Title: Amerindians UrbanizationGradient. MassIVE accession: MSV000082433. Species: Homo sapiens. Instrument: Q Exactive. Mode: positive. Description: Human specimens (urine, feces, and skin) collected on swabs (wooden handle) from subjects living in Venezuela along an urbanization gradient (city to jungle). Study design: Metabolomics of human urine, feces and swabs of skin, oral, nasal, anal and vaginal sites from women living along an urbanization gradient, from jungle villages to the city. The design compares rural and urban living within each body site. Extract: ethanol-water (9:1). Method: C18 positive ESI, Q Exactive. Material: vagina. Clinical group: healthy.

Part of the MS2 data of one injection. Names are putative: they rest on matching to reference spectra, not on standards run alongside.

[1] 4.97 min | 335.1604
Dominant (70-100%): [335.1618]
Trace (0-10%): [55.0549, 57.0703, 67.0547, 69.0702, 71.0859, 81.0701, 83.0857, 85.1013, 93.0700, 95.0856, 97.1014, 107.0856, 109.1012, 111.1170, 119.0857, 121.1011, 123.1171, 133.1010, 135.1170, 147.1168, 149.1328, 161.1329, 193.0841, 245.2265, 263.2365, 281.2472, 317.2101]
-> Ion formula probably C20H24NaO3+. Another ion of the same compound would help confirm this. Confidence 0.88.
Annotated peaks: 335.1618 C20H24NaO3+ precursor | 193.0841 C9H14NaO3+ | 161.1329 C12H17+ | 149.1328 C11H17+ | 147.1168 C11H15+ | 135.1170 C10H15+ | 133.1010 C10H13+ | 123.1171 C9H15+ | 119.0857 C9H11+ | 111.1170 C8H15+ | 109.1012 C8H13+ | 107.0856 C8H11+ | 97.1014 C7H13+ | 95.0856 C7H11+ | 93.0700 C7H9+ | 85.1013 C6H13+ | 83.0857 C6H11+ | 81.0701 C6H9+ | 71.0859 C5H11+ | 69.0702 C5H9+ | 67.0547 C5H7+ | 57.0703 C4H9+ | 55.0549 C4H7+

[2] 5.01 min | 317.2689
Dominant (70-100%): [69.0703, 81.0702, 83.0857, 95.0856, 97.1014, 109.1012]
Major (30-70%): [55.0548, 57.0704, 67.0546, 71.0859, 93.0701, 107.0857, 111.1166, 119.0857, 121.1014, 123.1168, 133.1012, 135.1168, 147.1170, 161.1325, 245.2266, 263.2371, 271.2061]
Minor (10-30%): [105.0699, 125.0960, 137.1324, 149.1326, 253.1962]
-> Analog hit: FA 18:1;O2 | [M+H]+ | delta +2.0157 | +H2. 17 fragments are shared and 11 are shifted. That gives C18H36O4 ([M+H]+). Treat the relationship as a lead only.
Annotated peaks: 263.2371 C18H31O+ loss of 3 H2O | 161.1325 C12H17+ | 149.1326 C11H17+ | 147.1170 C11H15+ | 137.1324 C10H17+ | 135.1168 C10H15+ | 133.1012 C10H13+ | 123.1168 C9H15+ | 119.0857 C9H11+ | 111.1166 C8H15+ | 109.1012 C8H13+ | 107.0857 C8H11+ | 105.0699 C8H9+ | 97.1014 C7H13+ | 95.0856 C7H11+ | 93.0701 C7H9+ | 83.0857 C6H11+ | 81.0702 C6H9+ | 71.0859 C5H11+ | 69.0703 C5H9+ | 67.0546 C5H7+ | 57.0704 C4H9+ | 55.0548 C4H7+

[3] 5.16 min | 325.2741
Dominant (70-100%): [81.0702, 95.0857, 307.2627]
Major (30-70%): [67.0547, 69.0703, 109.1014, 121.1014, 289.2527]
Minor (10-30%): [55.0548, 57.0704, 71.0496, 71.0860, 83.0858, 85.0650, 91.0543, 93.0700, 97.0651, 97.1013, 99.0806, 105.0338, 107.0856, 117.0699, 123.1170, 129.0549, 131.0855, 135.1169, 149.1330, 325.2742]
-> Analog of FA 18:1; mass difference +42.0106, +C2H2O. (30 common, 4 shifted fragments) Formula C20H36O3, [M+H]+. The formula is firmer than the structure.
Annotated peaks: 325.2742 C20H37O3+ precursor | 307.2627 C20H35O2+ loss of H2O | 289.2527 C20H33O+ loss of 2 H2O | 149.1330 C11H17+ | 135.1169 C10H15+ | 123.1170 C9H15+ | 109.1014 C8H13+ | 107.0856 C8H11+ | 99.0806 C6H11O+ | 97.1013 C7H13+ | 97.0651 C6H9O+ | 95.0857 C7H11+ | 93.0700 C7H9+ | 91.0543 C7H7+ | 85.0650 C5H9O+ | 83.0858 C6H11+ | 81.0702 C6H9+ | 71.0860 C5H11+ | 71.0496 C4H7O+ | 69.0703 C5H9+ | 67.0547 C5H7+ | 57.0704 C4H9+ | 55.0548 C4H7+

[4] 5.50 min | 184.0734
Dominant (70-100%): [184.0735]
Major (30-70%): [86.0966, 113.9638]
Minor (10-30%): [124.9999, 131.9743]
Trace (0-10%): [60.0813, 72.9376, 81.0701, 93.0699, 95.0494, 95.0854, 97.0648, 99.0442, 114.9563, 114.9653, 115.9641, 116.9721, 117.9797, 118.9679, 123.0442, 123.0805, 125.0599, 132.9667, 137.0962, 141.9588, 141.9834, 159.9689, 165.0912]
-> Composition C5H15NO4P+; not identified further. Confidence 0.99.
Annotated peaks: 184.0735 C5H15NO4P+ precursor | 124.9999 C2H6O4P+ loss of C3H9N | 86.0966 C5H12N+ loss of H3PO4 | 60.0813 C3H10N+

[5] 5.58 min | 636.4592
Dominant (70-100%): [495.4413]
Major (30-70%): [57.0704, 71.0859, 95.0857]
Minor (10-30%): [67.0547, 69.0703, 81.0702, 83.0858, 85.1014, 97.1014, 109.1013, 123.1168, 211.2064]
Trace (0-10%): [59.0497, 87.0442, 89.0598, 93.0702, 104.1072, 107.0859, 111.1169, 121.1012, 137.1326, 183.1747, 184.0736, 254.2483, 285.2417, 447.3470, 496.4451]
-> Composition C33H67NO8P+; not identified further. Class: Glycerophospholipids. Confidence 1.00.
Annotated peaks: 495.4413 C31H59O4+ | 285.2417 C17H33O3+ | 254.2483 C16H32NO+ | 211.2064 C14H27O+ | 184.0736 C5H15NO4P+ | 137.1326 C10H17+ | 123.1168 C9H15+ | 111.1169 C8H15+ | 109.1013 C8H13+ | 97.1014 C7H13+ | 95.0857 C7H11+ | 87.0442 C4H7O2+ | 85.1014 C6H13+ | 83.0858 C6H11+ | 81.0702 C6H9+ | 71.0859 C5H11+ | 69.0703 C5H9+ | 67.0547 C5H7+ | 59.0497 C3H7O+ | 57.0704 C4H9+

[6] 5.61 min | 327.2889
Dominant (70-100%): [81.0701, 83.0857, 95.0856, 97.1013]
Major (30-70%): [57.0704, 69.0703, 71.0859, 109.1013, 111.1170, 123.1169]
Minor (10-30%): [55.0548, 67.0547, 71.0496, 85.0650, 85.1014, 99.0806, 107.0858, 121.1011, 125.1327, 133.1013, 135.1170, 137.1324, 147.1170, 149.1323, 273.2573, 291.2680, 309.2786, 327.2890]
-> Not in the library, but it fragments like FA 18:1 offset by +44.0262 = +C2H4O. (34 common, 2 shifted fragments) Formula C20H38O3, [M+H]+. The link is tentative.
Annotated peaks: 327.2890 C20H39O3+ precursor | 309.2786 C20H37O2+ loss of H2O | 291.2680 C20H35O+ loss of 2 H2O | 149.1323 C11H17+ | 147.1170 C11H15+ | 137.1324 C10H17+ | 135.1170 C10H15+ | 133.1013 C10H13+ | 123.1169 C9H15+ | 111.1170 C8H15+ | 109.1013 C8H13+ | 107.0858 C8H11+ | 99.0806 C6H11O+ | 97.1013 C7H13+ | 95.0856 C7H11+ | 85.1014 C6H13+ | 85.0650 C5H9O+ | 83.0857 C6H11+ | 81.0701 C6H9+ | 71.0859 C5H11+ | 71.0496 C4H7O+ | 69.0703 C5H9+ | 67.0547 C5H7+ | 57.0704 C4H9+ | 55.0548 C4H7+

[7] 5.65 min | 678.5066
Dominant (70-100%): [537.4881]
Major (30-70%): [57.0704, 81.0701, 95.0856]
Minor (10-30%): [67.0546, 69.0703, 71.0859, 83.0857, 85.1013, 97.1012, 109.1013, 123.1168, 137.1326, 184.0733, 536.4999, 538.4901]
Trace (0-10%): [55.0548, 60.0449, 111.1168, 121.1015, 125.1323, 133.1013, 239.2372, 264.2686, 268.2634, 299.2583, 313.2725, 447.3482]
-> Composition C36H73NO8P+; not identified further. Class: Glycerophospholipids. Confidence 1.00.
Annotated peaks: 537.4881 C34H65O4+ | 313.2725 C19H37O3+ | 299.2583 C18H35O3+ | 268.2634 C17H34NO+ | 264.2686 C18H34N+ | 239.2372 C16H31O+ | 184.0733 C5H15NO4P+ | 137.1326 C10H17+ | 133.1013 C10H13+ | 125.1323 C9H17+ | 123.1168 C9H15+ | 111.1168 C8H15+ | 109.1013 C8H13+ | 97.1012 C7H13+ | 95.0856 C7H11+ | 85.1013 C6H13+ | 83.0857 C6H11+ | 81.0701 C6H9+ | 71.0859 C5H11+ | 69.0703 C5H9+ | 67.0546 C5H7+ | 60.0449 C2H6NO+ | 57.0704 C4H9+ | 55.0548 C4H7+

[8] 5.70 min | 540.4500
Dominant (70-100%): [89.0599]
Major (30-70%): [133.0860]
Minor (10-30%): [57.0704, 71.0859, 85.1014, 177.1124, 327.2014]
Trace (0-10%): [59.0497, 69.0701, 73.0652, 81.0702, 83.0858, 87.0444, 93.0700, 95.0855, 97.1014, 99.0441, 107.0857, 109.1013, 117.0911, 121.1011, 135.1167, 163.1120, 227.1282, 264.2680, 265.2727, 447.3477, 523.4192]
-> Likely formula C28H58O8 ([M+NH4]+, ion C28H62NO8+). Confidence 0.94.
Annotated peaks: 523.4192 C28H59O8+ loss of NH3 | 327.2014 C14H31O8+ | 264.2680 C18H34N+ | 109.1013 C8H13+ | 99.0441 C5H7O2+ | 97.1014 C7H13+ | 95.0855 C7H11+ | 87.0444 C4H7O2+ | 85.1014 C6H13+ | 83.0858 C6H11+ | 81.0702 C6H9+ | 73.0652 C4H9O+ | 71.0859 C5H11+ | 69.0701 C5H9+ | 57.0704 C4H9+
Chance of each structure for C28H58O8 [M+NH4]+: 0.52 CCCCCCCCCCCCCCOCCOCCOCCOCCOCCOCCOCCO | 0.48 something else

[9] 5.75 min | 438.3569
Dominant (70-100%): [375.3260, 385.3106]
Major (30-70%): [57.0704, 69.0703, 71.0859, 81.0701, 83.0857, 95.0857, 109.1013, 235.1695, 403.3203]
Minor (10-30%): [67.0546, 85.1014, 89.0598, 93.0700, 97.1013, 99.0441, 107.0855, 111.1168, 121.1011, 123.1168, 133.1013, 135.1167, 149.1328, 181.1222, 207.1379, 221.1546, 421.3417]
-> Likely formula C26H44O4 ([M+NH4]+, ion C26H48NO4+). Confidence 0.97.
Annotated peaks: 403.3203 C26H43O3+ loss of H2O + NH3 | 385.3106 C26H41O2+ loss of 2 H2O + NH3 | 375.3260 C25H43O2+ loss of CH5NO2 | 235.1695 C15H23O2+ | 221.1546 C14H21O2+ | 207.1379 C13H19O2+ | 181.1222 C11H17O2+ | 149.1328 C11H17+ | 135.1167 C10H15+ | 133.1013 C10H13+ | 123.1168 C9H15+ | 111.1168 C8H15+ | 109.1013 C8H13+ | 107.0855 C8H11+ | 99.0441 C5H7O2+ | 97.1013 C7H13+ | 95.0857 C7H11+ | 93.0700 C7H9+ | 85.1014 C6H13+ | 83.0857 C6H11+ | 81.0701 C6H9+ | 71.0859 C5H11+ | 69.0703 C5H9+ | 67.0546 C5H7+ | 57.0704 C4H9+

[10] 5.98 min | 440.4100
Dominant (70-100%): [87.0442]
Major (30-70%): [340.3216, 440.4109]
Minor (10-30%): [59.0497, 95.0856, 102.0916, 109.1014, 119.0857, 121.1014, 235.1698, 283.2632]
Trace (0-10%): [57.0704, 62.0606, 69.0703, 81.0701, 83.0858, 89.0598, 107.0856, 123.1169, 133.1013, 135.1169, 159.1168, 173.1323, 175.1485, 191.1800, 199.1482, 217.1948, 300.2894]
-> Ion formula probably C27H54NO3+. Confidence 0.88.
Annotated peaks: 440.4109 C27H54NO3+ precursor | 340.3216 C21H42NO2+ | 300.2894 C18H38NO2+ | 283.2632 C18H35O2+ | 235.1698 C15H23O2+ | 217.1948 C16H25+ | 199.1482 C15H19+ | 191.1800 C14H23+ | 175.1485 C13H19+ | 173.1323 C13H17+ | 159.1168 C12H15+ | 135.1169 C10H15+ | 133.1013 C10H13+ | 123.1169 C9H15+ | 119.0857 C9H11+ | 109.1014 C8H13+ | 107.0856 C8H11+ | 95.0856 C7H11+ | 87.0442 C4H7O2+ | 83.0858 C6H11+ | 81.0701 C6H9+ | 69.0703 C5H9+ | 59.0497 C3H7O+ | 57.0704 C4H9+

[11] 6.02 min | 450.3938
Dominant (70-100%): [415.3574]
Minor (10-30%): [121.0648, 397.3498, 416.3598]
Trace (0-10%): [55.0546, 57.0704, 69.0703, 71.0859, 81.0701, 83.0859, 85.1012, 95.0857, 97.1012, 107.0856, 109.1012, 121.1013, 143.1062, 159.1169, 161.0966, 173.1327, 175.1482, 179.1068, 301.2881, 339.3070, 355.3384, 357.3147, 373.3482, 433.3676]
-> Likely formula C28H48O3 ([M+NH4]+, ion C28H52NO3+). Confidence 0.98.
Annotated peaks: 415.3574 C28H47O2+ loss of H2O + NH3 | 373.3482 C26H45O+ loss of C2H7NO2 | 173.1327 C13H17+ | 161.0966 C11H13O+ | 121.0648 C8H9O+ | 109.1012 C8H13+ | 97.1012 C7H13+ | 95.0857 C7H11+ | 85.1012 C6H13+ | 71.0859 C5H11+ | 69.0703 C5H9+ | 57.0704 C4H9+

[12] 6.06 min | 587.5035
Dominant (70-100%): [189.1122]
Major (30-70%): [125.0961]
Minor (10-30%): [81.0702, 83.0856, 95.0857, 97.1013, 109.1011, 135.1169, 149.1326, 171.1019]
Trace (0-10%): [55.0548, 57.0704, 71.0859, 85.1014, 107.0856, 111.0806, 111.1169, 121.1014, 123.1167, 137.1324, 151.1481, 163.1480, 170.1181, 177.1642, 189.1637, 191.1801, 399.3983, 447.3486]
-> Ion formula probably C38H67O4+. Confidence 0.78.
Annotated peaks: 399.3983 C29H51+ | 191.1801 C14H23+ | 189.1637 C14H21+ | 189.1122 C9H17O4+ | 177.1642 C13H21+ | 171.1019 C9H15O3+ | 163.1480 C12H19+ | 149.1326 C11H17+ | 135.1169 C10H15+ | 123.1167 C9H15+ | 111.1169 C8H15+ | 109.1011 C8H13+ | 107.0856 C8H11+ | 97.1013 C7H13+ | 95.0857 C7H11+ | 85.1014 C6H13+ | 83.0856 C6H11+ | 81.0702 C6H9+ | 71.0859 C5H11+ | 57.0704 C4H9+ | 55.0548 C4H7+

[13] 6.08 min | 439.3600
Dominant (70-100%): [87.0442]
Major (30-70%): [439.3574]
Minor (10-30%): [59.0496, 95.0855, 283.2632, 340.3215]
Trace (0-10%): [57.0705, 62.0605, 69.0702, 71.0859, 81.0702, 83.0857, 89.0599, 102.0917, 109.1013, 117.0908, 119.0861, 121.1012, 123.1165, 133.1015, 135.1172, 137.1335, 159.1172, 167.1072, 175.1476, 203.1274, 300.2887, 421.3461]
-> Composition C30H47O2+; not identified further. Confidence 1.00.
Annotated peaks: 439.3574 C30H47O2+ precursor | 421.3461 C30H45O+ loss of H2O | 283.2632 C18H35O2+ | 135.1172 C10H15+ | 123.1165 C9H15+ | 109.1013 C8H13+ | 95.0855 C7H11+ | 87.0442 C4H7O2+ | 81.0702 C6H9+ | 59.0496 C3H7O+ | 57.0705 C4H9+

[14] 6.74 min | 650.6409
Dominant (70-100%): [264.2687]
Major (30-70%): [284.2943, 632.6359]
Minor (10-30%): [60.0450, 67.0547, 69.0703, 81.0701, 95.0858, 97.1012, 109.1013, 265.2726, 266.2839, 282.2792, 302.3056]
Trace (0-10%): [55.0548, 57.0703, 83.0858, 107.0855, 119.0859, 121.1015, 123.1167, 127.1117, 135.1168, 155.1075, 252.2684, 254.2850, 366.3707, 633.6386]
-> Cer 18:1;O2/24:0, C42H83NO3, [M+H]+; ceramide by its class-specific fragments.
Annotated peaks: 632.6359 C42H82NO2+ loss of H2O | 302.3056 C18H40NO2+ | 284.2943 C18H38NO+ | 282.2792 C18H36NO+ | 266.2839 C18H36N+ | 264.2687 C18H34N+ | 254.2850 C17H36N+ | 252.2684 C17H34N+ | 155.1075 C9H15O2+ | 135.1168 C10H15+ | 127.1117 C8H15O+ | 123.1167 C9H15+ | 119.0859 C9H11+ | 109.1013 C8H13+ | 107.0855 C8H11+ | 97.1012 C7H13+ | 95.0858 C7H11+ | 83.0858 C6H11+ | 81.0701 C6H9+ | 69.0703 C5H9+ | 67.0547 C5H7+ | 60.0450 C2H6NO+ | 57.0703 C4H9+ | 55.0548 C4H7+

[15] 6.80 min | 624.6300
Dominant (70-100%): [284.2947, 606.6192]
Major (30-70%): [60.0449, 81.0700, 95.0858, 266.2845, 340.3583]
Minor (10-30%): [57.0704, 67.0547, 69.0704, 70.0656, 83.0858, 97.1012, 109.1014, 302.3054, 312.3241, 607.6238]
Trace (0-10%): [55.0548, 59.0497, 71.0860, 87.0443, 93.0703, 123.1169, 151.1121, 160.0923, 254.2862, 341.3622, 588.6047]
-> [M+H]+ of C40H81NO3. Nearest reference: Cer 40:0;O2; the fit is partial. Compound class: ceramide.
Annotated peaks: 606.6192 C40H80NO2+ loss of H2O | 340.3583 C22H46NO+ | 302.3054 C18H40NO2+ | 284.2947 C18H38NO+ | 266.2845 C18H36N+ | 123.1169 C9H15+ | 109.1014 C8H13+ | 97.1012 C7H13+ | 95.0858 C7H11+

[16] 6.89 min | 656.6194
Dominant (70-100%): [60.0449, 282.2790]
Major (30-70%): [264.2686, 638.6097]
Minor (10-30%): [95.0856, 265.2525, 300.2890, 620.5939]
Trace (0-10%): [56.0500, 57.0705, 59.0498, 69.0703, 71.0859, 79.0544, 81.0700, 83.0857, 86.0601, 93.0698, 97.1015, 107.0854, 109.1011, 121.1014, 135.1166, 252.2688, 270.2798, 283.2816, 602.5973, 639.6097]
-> Likely formula C40H81NO5 ([M+H]+, ion C40H82NO5+). Confidence 0.98.
Annotated peaks: 638.6097 C40H80NO4+ loss of H2O | 300.2890 C18H38NO2+ | 282.2790 C18H36NO+ | 265.2525 C18H33O+ | 264.2686 C18H34N+ | 252.2688 C17H34N+ | 107.0854 C8H11+ | 97.1015 C7H13+ | 95.0856 C7H11+ | 86.0601 C4H8NO+ | 83.0857 C6H11+ | 81.0700 C6H9+ | 69.0703 C5H9+ | 60.0449 C2H6NO+ | 59.0498 C3H7O+ | 57.0705 C4H9+

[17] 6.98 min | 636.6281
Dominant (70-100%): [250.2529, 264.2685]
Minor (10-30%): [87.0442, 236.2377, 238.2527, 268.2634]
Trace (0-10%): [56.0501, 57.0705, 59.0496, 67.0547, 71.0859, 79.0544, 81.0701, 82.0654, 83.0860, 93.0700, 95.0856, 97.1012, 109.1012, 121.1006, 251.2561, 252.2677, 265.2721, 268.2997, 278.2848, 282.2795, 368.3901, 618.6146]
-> [M+H]+ of Cer 41:1;O2, C41H81NO3 (rule-based lipid annotation). Only the total of carbons and double bonds is known.
Annotated peaks: 282.2795 C18H36NO+ | 278.2848 C19H36N+ | 268.2997 C18H38N+ | 268.2634 C17H34NO+ | 264.2685 C18H34N+ | 252.2677 C17H34N+ | 250.2529 C17H32N+ | 238.2527 C16H32N+ | 236.2377 C16H30N+ | 95.0856 C7H11+ | 87.0442 C4H7O2+ | 82.0654 C5H8N+ | 81.0701 C6H9+ | 59.0496 C3H7O+

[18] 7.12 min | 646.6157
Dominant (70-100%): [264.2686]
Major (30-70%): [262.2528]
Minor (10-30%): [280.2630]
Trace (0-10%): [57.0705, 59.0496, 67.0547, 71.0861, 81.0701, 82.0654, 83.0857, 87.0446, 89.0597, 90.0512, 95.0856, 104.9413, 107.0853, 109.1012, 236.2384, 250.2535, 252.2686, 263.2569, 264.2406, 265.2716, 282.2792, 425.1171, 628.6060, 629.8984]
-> [M+H]+ of Cer 42:3;O2, C42H79NO3 (rule-based lipid annotation).
Annotated peaks: 628.6060 C42H78NO2+ loss of H2O | 282.2792 C18H36NO+ | 280.2630 C18H34NO+ | 264.2686 C18H34N+ | 262.2528 C18H32N+ | 252.2686 C17H34N+ | 250.2535 C17H32N+ | 82.0654 C5H8N+ | 81.0701 C6H9+

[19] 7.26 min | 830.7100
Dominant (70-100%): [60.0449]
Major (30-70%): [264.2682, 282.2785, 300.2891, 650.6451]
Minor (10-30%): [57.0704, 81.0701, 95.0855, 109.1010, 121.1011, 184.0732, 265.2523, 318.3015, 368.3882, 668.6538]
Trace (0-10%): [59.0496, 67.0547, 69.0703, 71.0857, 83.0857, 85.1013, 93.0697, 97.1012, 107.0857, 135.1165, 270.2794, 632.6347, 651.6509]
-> Likely formula C48H95NO9 ([M+H]+, ion C48H96NO9+). Confidence 0.94.
Annotated peaks: 668.6538 C42H86NO4+ | 650.6451 C42H84NO3+ | 368.3882 C24H50NO+ | 318.3015 C18H40NO3+ | 300.2891 C18H38NO2+ | 282.2785 C18H36NO+ | 270.2794 C17H36NO+ | 265.2523 C18H33O+ | 264.2682 C18H34N+ | 184.0732 C9H12O4+• | 109.1010 C8H13+ | 107.0857 C8H11+ | 97.1012 C7H13+ | 95.0855 C7H11+ | 85.1013 C6H13+ | 83.0857 C6H11+ | 81.0701 C6H9+ | 71.0857 C5H11+ | 69.0703 C5H9+ | 67.0547 C5H7+ | 60.0449 C2H6NO+ | 59.0496 C3H7O+ | 57.0704 C4H9+

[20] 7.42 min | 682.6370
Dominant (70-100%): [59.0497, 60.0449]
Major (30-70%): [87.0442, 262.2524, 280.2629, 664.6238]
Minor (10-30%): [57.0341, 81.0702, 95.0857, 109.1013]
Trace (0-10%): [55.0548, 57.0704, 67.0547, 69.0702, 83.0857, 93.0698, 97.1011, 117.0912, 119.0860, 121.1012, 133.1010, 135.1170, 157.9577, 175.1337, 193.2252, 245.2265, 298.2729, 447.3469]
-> Likely formula C42H83NO5 ([M+H]+, ion C42H84NO5+). Confidence 0.98.
Annotated peaks: 664.6238 C42H82NO4+ loss of H2O | 298.2729 C18H36NO2+ | 280.2629 C18H34NO+ | 262.2524 C18H32N+ | 245.2265 C18H29+ | 175.1337 C9H19O3+ | 135.1170 C10H15+ | 133.1010 C10H13+ | 119.0860 C9H11+ | 117.0912 C6H13O2+ | 109.1013 C8H13+ | 97.1011 C7H13+ | 95.0857 C7H11+ | 93.0698 C7H9+ | 87.0442 C4H7O2+ | 83.0857 C6H11+ | 81.0702 C6H9+ | 69.0702 C5H9+ | 67.0547 C5H7+ | 60.0449 C2H6NO+ | 59.0497 C3H7O+ | 57.0704 C4H9+ | 57.0341 C3H5O+ | 55.0548 C4H7+

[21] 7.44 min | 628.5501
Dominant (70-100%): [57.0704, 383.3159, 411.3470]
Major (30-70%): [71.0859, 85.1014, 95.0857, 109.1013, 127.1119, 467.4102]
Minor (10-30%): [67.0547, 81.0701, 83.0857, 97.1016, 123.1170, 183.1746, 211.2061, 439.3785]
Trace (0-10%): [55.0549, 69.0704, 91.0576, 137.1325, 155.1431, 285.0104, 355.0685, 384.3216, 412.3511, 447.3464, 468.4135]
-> Level 3: TG 34:0 | C37H70O6 | [M+NH4]+.
Annotated peaks: 467.4102 C29H55O4+ | 439.3785 C27H51O4+ | 411.3470 C25H47O4+ | 383.3159 C23H43O4+ | 211.2061 C14H27O+ | 183.1746 C12H23O+ | 155.1431 C10H19O+ | 127.1119 C8H15O+ | 123.1170 C9H15+ | 109.1013 C8H13+ | 97.1016 C7H13+ | 95.0857 C7H11+ | 85.1014 C6H13+ | 83.0857 C6H11+ | 81.0701 C6H9+ | 71.0859 C5H11+ | 69.0704 C5H9+ | 67.0547 C5H7+ | 57.0704 C4H9+ | 55.0549 C4H7+

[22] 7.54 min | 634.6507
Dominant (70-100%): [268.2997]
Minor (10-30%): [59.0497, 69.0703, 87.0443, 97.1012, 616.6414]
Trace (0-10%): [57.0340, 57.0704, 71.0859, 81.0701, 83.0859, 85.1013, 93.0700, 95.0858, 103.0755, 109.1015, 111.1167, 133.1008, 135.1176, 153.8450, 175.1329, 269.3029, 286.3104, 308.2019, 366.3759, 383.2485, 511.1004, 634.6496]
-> Composition C42H84NO2+; not identified further. Confidence 1.00.
Annotated peaks: 634.6496 C42H84NO2+ precursor | 616.6414 C42H82NO+ loss of H2O | 286.3104 C18H40NO+ | 268.2997 C18H38N+ | 97.1012 C7H13+ | 95.0858 C7H11+ | 87.0443 C4H7O2+ | 83.0859 C6H11+ | 71.0859 C5H11+ | 69.0703 C5H9+ | 59.0497 C3H7O+ | 57.0704 C4H9+

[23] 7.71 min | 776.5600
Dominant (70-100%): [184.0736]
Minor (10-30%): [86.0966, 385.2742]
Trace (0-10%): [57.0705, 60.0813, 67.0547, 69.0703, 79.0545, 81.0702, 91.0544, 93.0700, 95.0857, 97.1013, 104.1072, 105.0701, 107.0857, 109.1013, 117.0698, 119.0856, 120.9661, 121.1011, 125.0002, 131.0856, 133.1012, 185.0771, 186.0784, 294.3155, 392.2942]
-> Composition C45H79NO7P+; not identified further. Class: Glycerophospholipids. Confidence 0.98.
Annotated peaks: 385.2742 C25H37O3+ | 184.0736 C5H15NO4P+ | 95.0857 C7H11+ | 93.0700 C7H9+ | 86.0966 C5H12N+ | 81.0702 C6H9+ | 67.0547 C5H7+
